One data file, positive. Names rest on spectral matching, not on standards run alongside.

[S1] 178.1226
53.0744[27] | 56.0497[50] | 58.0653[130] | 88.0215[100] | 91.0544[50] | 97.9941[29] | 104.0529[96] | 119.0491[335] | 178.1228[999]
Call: Ion formula C11H16NO+; adduct and structure open. Confidence 1.00. Retention 2.4 min.
Annotated peaks: 178.1228 = precursor; 119.0491 = C8H7O+; 91.0544 = C7H7+; 58.0653 = C3H8N+; 56.0497 = C3H6N+
Ranked candidates for C11H16NO [M]+: (3-formylphenyl)methyl-trimethylazanium, C[N+](C)(C)Cc1cccc(C=O)c1, p=17%; (2-formylphenyl)methyl-trimethylazanium, C[N+](C)(C)Cc1ccccc1C=O, p=17%; trimethyl(phenacyl)azanium, C[N+](C)(C)CC(=O)c1ccccc1, p=16%; (4-formylphenyl)methyl-trimethylazanium, C[N+](C)(C)Cc1ccc(C=O)cc1, p=4%; other, p=46%

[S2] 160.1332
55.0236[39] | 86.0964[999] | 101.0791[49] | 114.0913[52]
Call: Ion formula C8H18NO2+; adduct and structure open. Likely class: Carboxylic acids and derivatives. Confidence 0.99. Retention 2.3 min.
Annotated peaks: 114.0913 = C6H12NO+; 86.0964 = C5H12N+

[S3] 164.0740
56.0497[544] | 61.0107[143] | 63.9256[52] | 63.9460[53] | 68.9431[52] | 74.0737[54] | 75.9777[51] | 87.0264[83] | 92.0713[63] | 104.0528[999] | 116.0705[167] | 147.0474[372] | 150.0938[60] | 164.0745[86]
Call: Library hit: Methionine methyl ester; C6H13NO2S; [M+H]+; COC(=O)C(N)CCSC. Compound class: Organic acids and derivatives > Carboxylic acids and derivatives. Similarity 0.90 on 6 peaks. Retention 2.6 min.
Annotated peaks: 164.0745 = precursor; 147.0474 = C6H11O2S+; 116.0705 = C5H10NO2+; 104.0528 = C4H10NS+; 87.0264 = C4H7S+; 61.0107 = C2H5S+; 56.0497 = C3H6N+

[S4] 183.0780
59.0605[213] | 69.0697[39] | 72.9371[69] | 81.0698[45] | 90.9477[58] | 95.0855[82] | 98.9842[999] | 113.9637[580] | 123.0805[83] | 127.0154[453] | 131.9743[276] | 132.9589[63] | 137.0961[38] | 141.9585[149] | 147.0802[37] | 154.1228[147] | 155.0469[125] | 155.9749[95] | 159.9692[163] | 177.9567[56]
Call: Ion formula C11H12NaO+; adduct and structure open. Another ion of the same compound would help confirm this. Confidence 0.98. Retention 2.4 min.
Annotated peaks: 155.0469 = C9H8NaO+; 127.0154 = C7H4NaO+; 123.0805 = C8H11O+; 95.0855 = C7H11+; 81.0698 = C6H9+

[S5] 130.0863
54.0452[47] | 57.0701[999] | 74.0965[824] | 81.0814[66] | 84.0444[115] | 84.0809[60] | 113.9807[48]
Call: Ion C6H12NO2+, likely [M+H]+ of C6H11NO2; structure open. Confidence 0.95. Retention 2.5 min.
Annotated peaks: 84.0809 = C5H10N+; 84.0444 = C4H6NO+; 74.0965 = C4H12N+; 57.0701 = C4H9+
Ranked candidates for C6H11NO2 [M+H]+: Pipecolic acid, O=C(O)C1CCCCN1, p=25%; N-(2-methylpropyl)-2-oxoacetamide, CC(C)CNC(=O)C=O, p=4%; other, p=71%

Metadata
Sample origin: Komagataella phaffii
Mass spectrometer: Q Exactive HF
Run details: method: HILIC BEH Amide, positive mode, Q Exactive HF, ddMS2
Data set: Komagataella phaffii metabolites BEH Amide 10mM HCOONH4 17min
Keywords: yeast, HILIC, metabolites
